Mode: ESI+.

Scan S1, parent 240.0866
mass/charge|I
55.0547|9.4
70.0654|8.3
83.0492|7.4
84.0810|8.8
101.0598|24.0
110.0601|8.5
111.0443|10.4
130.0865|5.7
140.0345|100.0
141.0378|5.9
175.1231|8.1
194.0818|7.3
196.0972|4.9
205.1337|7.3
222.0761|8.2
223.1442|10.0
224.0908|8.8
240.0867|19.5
Ion C11H14NO5+, likely [M+H]+ of C11H13NO5; structure open. (p = 0.89). Observed at 0.4 min.
Peaks: 55.0547: C4H7+ (C7H7NO5 lost); 70.0654: C4H8N+ (C7H6O5 lost); 83.0492: C5H7O+ (C6H7NO4 lost); 84.0810: C5H10N+ (C6H4O5 lost); 101.0598: C5H9O2+ (C6H5NO3 lost); 110.0601: C6H8NO+ (C5H6O4 lost); 111.0443: C6H7O2+ (C5H7NO3 lost); 140.0345: C6H6NO3+ (C5H8O2 lost); 194.0818: C10H12NO3+ (CH2O2 lost); 196.0972: C10H14NO3+ (CO2 lost); 222.0761: C11H12NO4+ (H2O lost); 240.0867: C11H14NO5+ (precursor)

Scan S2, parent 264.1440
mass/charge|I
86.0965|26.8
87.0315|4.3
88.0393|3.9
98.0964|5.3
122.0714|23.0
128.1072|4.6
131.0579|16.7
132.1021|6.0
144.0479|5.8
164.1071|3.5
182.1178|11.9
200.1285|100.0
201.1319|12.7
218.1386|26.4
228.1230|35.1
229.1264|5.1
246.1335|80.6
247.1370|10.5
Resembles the [M+H]+ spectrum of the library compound (CC(C)(C)C(N)C(=O)OCC(=O)C(O)C(O)C(O)CO, m/z 294.1547); the precursor differs by -CH2O. Likely C11H21NO6, observed as [M+H]+. Treat the relationship as a lead only. Observed at 0.4 min.
Peaks: 86.0965: C5H12N+ (C6H10O6 lost); 98.0964: C6H12N+ (C5H10O6 lost); 128.1072: C7H14NO+ (C4H8O5 lost); 132.1021: C6H14NO2+ (C5H8O4 lost); 164.1071: C10H14NO+ (CH8O5 lost); 182.1178: C10H16NO2+ (CH6O4 lost); 200.1285: C10H18NO3+ (CH2O2 + H2O lost); 218.1386: C10H20NO4+ (CH2O2 lost); 228.1230: C11H18NO4+ (2 H2O lost); 246.1335: C11H20NO5+ (H2O lost)

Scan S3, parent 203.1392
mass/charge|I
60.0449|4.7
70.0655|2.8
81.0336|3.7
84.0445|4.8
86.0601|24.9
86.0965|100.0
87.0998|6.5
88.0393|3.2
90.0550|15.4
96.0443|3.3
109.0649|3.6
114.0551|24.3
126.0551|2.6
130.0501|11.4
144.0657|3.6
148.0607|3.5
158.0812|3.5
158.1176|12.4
Ion C9H19N2O3+, likely [M+H]+ of C9H18N2O3; structure open. Class: Carboxylic acids and derivatives. (p = 0.94). Observed at 0.4 min.
Peaks: 60.0449: C2H6NO+ (C7H13NO2 lost); 84.0445: C4H6NO+ (C5H13NO2 lost); 86.0601: C4H8NO+ (C5H11NO2 lost); 86.0965: C5H12N+ (C4H7NO3 lost); 90.0550: C3H8NO2+ (C6H11NO lost); 114.0551: C5H8NO2+ (C4H11NO lost); 130.0501: C5H8NO3+ (C4H11N lost); 158.1176: C8H16NO2+ (CH3NO lost)
Ranked candidates for C9H18N2O3 [M+H]+: Leu-ala, CC(C)CC(N)C(=O)NC(C)C(=O)O, p=0.21; H-ile-ala-oh, CCC(C)C(N)C(=O)NC(C)C(=O)O, p=0.06; something else, p=0.73

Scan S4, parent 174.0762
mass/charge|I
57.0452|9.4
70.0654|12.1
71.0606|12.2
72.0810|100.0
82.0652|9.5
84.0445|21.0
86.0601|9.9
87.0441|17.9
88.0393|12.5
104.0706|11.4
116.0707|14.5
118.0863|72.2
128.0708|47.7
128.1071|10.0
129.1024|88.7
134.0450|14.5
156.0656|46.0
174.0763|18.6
The ion is C7H12NO4+. (p = 0.99). Observed at 0.3 min.
Peaks: 70.0654: C4H8N+ (C3H4O4 lost); 72.0810: C4H10N+ (C3H2O4 lost); 82.0652: C5H8N+ (C2H4O4 lost); 84.0445: C4H6NO+ (C3H6O3 lost); 86.0601: C4H8NO+ (C3H4O3 lost); 87.0441: C4H7O2+ (C3H5NO2 lost); 88.0393: C3H6NO2+ (C4H6O2 lost); 104.0706: C4H10NO2+ (C3H2O2 lost); 116.0707: C5H10NO2+ (C2H2O2 lost); 118.0863: C5H12NO2+ (C2O2 lost); 128.0708: C6H10NO2+ (CH2O2 lost); 134.0450: C4H8NO4+ (C3H4 lost); 156.0656: C7H10NO3+ (H2O lost); 174.0763: C7H12NO4+ (precursor)

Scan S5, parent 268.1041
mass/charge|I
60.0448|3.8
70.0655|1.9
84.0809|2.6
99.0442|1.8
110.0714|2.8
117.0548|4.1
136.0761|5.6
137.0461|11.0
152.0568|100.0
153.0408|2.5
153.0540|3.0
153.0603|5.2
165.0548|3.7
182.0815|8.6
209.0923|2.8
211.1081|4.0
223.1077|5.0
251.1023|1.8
Ion C10H14N5O4+, likely [M+H]+ of C10H13N5O4; structure open. Class: Purine nucleosides. (p = 0.98). Observed at 0.4 min.
Peaks: 117.0548: C5H9O3+ (C5H5N5O lost); 136.0761: C8H10NO+ (C2H4N4O3 lost); 137.0461: C5H5N4O+ (C5H9NO3 lost); 152.0568: C5H6N5O+ (C5H8O3 lost)
Ranked candidates for C10H13N5O4 [M+H]+: 2'-Deoxyguanosine, N=c1nc(O)c2ncn(C3CC(O)C(CO)O3)c2[nH]1, p=0.21; Nc1nc2nn(C3CC(O)C(CO)O3)cc2c(=O)[nH]1, p=0.06; O=c1[nH]c(NC2CC(O)C(CO)O2)nc2nc[nH]c12, p=0.05; something else, p=0.68

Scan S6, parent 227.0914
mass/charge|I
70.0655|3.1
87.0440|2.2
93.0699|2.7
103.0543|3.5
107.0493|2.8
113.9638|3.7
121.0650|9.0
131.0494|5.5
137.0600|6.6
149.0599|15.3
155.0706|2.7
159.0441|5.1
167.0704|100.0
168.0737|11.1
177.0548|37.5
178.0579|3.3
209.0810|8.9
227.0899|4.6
Ion C11H15O5+, likely [M+H]+ of C11H14O5; structure open. (p = 0.98). Observed at 0.4 min.
Peaks: 121.0650: C8H9O+ (C3H6O4 lost); 131.0494: C9H7O+ (C2H8O4 lost); 137.0600: C8H9O2+ (C3H6O3 lost); 149.0599: C9H9O2+ (C2H6O3 lost); 159.0441: C10H7O2+ (CH8O3 lost); 167.0704: C9H11O3+ (C2H4O2 lost); 177.0548: C10H9O3+ (CH6O2 lost); 209.0810: C11H13O4+ (H2O lost); 227.0899: C11H15O5+ (precursor)

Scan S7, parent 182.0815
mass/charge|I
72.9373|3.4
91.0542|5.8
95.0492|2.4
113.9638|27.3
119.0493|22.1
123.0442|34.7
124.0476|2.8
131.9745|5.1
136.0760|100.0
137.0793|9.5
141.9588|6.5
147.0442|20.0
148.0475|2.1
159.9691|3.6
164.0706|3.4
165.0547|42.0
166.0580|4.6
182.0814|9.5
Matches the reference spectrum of Tyrosine. Formula C9H11NO3, ion [M+H]+, structure NC(Cc1ccc(O)cc1)C(=O)O. No standard was run, so an isomer is possible. (Organic acids and derivatives / Carboxylic acids and derivatives). Observed at 0.4 min.
Peaks: 91.0542: C7H7+ (C2H5NO3 lost); 95.0492: C6H7O+ (C3H5NO2 lost); 119.0493: C8H7O+ (CH5NO2 lost); 123.0442: C7H7O2+ (C2H5NO lost); 136.0760: C8H10NO+ (CH2O2 lost); 147.0442: C9H7O2+ (H2O + NH3 lost); 165.0547: C9H9O3+ (NH3 lost); 182.0814: C9H12NO3+ (precursor)

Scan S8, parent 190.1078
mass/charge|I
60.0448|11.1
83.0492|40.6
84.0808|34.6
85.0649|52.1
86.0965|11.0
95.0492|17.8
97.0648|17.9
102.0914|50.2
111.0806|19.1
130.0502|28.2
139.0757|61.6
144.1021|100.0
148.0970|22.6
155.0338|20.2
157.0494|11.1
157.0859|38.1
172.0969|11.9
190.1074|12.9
The ion is C8H16NO4+. Class: Carboxylic acids and derivatives. (p = 1.00). Observed at 0.5 min.
Peaks: 60.0448: C2H6NO+ (C6H10O3 lost); 83.0492: C5H7O+ (C3H9NO3 lost); 84.0808: C5H10N+ (C3H6O4 lost); 85.0649: C5H9O+ (C3H7NO3 lost); 86.0965: C5H12N+ (C3H4O4 lost); 95.0492: C6H7O+ (C2H9NO3 lost); 97.0648: C6H9O+ (C2H7NO3 lost); 102.0914: C5H12NO+ (C3H4O3 lost); 111.0806: C7H11O+ (CH5NO3 lost); 130.0502: C5H8NO3+ (C3H8O lost); 144.1021: C7H14NO2+ (CH2O2 lost); 148.0970: C6H14NO3+ (C2H2O lost); 172.0969: C8H14NO3+ (H2O lost); 190.1074: C8H16NO4+ (precursor)

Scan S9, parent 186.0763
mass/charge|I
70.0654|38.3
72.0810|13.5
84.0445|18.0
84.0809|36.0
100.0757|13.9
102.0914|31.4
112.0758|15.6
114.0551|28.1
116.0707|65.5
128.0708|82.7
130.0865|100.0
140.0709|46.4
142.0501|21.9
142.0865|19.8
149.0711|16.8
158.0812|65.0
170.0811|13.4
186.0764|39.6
The ion is C8H12NO4+. (p = 1.00). Observed at 0.3 min.
Peaks: 70.0654: C4H8N+ (C4H4O4 lost); 72.0810: C4H10N+ (C4H2O4 lost); 84.0445: C4H6NO+ (C4H6O3 lost); 84.0809: C5H10N+ (C3H2O4 lost); 100.0757: C5H10NO+ (C3H2O3 lost); 102.0914: C5H12NO+ (C3O3 lost); 112.0758: C6H10NO+ (C2H2O3 lost); 114.0551: C5H8NO2+ (C3H4O2 lost); 116.0707: C5H10NO2+ (C3H2O2 lost); 128.0708: C6H10NO2+ (C2H2O2 lost); 130.0865: C6H12NO2+ (C2O2 lost); 140.0709: C7H10NO2+ (CH2O2 lost); 142.0501: C6H8NO3+ (C2H4O lost); 142.0865: C7H12NO2+ (CO2 lost); 158.0812: C7H12NO3+ (CO lost); 186.0764: C8H12NO4+ (precursor)

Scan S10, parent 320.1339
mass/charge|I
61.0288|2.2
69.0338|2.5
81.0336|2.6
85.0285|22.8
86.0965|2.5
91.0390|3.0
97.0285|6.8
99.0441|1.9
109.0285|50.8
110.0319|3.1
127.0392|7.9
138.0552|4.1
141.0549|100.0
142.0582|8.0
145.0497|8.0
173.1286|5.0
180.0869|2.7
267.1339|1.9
The ion is C13H22NO8+. Class: Organooxygen compounds. (p = 1.00). Observed at 0.5 min.
Peaks: 85.0285: C4H5O2+; 97.0285: C5H5O2+; 109.0285: C6H5O2+; 127.0392: C6H7O3+ (C7H15NO5 lost); 141.0549: C7H9O3+ (C6H13NO5 lost); 145.0497: C6H9O4+ (C7H13NO4 lost)

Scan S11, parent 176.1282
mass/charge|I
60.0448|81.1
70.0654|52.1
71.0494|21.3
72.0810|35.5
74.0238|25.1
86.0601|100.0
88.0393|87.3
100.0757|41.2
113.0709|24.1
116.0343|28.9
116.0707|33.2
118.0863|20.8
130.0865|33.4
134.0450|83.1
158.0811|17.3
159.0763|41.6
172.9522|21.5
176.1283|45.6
Ion C8H18NO3+, likely [M+H]+ of C8H17NO3; structure open. (p = 0.96). Observed at 0.3 min.
Peaks: 60.0448: C2H6NO+ (C6H12O2 lost); 70.0654: C4H8N+ (C4H10O3 lost); 71.0494: C4H7O+ (C4H11NO2 lost); 72.0810: C4H10N+ (C4H8O3 lost); 74.0238: C2H4NO2+ (C6H14O lost); 86.0601: C4H8NO+ (C4H10O2 lost); 88.0393: C3H6NO2+ (C5H12O lost); 100.0757: C5H10NO+ (C3H8O2 lost); 116.0707: C5H10NO2+ (C3H8O lost); 118.0863: C5H12NO2+ (C3H6O lost); 130.0865: C6H12NO2+ (C2H6O lost); 176.1283: C8H18NO3+ (precursor)
Ranked candidates for C8H17NO3 [M+H]+: 2-(1-hydroxypropan-2-ylamino)-3-methylbutanoic acid, CC(CO)NC(C(=O)O)C(C)C, p=0.15; 2-(1-hydroxypropan-2-ylamino)pentanoic acid, CCCC(NC(C)CO)C(=O)O, p=0.08; something else, p=0.77

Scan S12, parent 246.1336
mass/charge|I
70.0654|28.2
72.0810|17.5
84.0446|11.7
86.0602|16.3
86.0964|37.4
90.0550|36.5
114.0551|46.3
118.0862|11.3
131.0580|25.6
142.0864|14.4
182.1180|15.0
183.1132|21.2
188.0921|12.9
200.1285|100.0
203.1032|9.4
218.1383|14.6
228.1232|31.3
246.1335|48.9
The ion is C11H20NO5+. Class: Carboxylic acids and derivatives. (p = 0.98). Observed at 0.4 min.
Peaks: 70.0654: C4H8N+ (C7H12O5 lost); 72.0810: C4H10N+ (C7H10O5 lost); 84.0446: C4H6NO+ (C7H14O4 lost); 86.0602: C4H8NO+ (C7H12O4 lost); 86.0964: C5H12N+ (C6H8O5 lost); 90.0550: C3H8NO2+ (C8H12O3 lost); 114.0551: C5H8NO2+ (C6H12O3 lost); 118.0862: C5H12NO2+ (C6H8O3 lost); 142.0864: C7H12NO2+ (C4H8O3 lost); 182.1180: C10H16NO2+ (CH2O2 + H2O lost); 188.0921: C8H14NO4+ (C3H6O lost); 200.1285: C10H18NO3+ (CH2O2 lost); 218.1383: C10H20NO4+ (CO lost); 228.1232: C11H18NO4+ (H2O lost); 246.1335: C11H20NO5+ (precursor)

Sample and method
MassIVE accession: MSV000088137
